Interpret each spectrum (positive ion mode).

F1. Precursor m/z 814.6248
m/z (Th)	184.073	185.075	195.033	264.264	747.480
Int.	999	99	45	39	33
assignment	C5H15NO4P+	-	-	-	-
ID: Lipid: PC 38:2 (C46H88NO8P, [M+H]+). Sum composition; the individual chains are not resolved. Elutes at 489 s.

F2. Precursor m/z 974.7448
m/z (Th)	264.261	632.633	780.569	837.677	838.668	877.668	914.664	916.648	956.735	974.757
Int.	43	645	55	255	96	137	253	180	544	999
assignment	-	C42H82NO2+	-	C50H93O9+	C53H90O7+•	C48H93O13+ (C6H11N lost)	C51H94O13+•	-	C54H102NO12+ (H2O lost)	C54H104NO13+ (precursor)
ID: Likely formula C54H103NO13 ([M+H]+, ion C54H104NO13+). Class: Sphingolipids. Elutes at 490 s.

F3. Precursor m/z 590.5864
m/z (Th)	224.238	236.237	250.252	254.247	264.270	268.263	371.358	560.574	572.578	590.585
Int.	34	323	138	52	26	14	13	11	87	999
assignment	C15H30N+	C16H30N+	C17H32N+	C16H32NO+	C18H34N+	C17H34NO+	-	-	C39H74NO+ (H2O lost)	C39H76NO2+ (precursor)
ID: Ion formula C39H76NO2+; adduct and structure open. Class: Sphingolipids. Elutes at 496 s.

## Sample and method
Species named by the depositors: Homo sapiens/Rattus norvegicus
Sample metadata: method: QTOF positive mode
Dataset: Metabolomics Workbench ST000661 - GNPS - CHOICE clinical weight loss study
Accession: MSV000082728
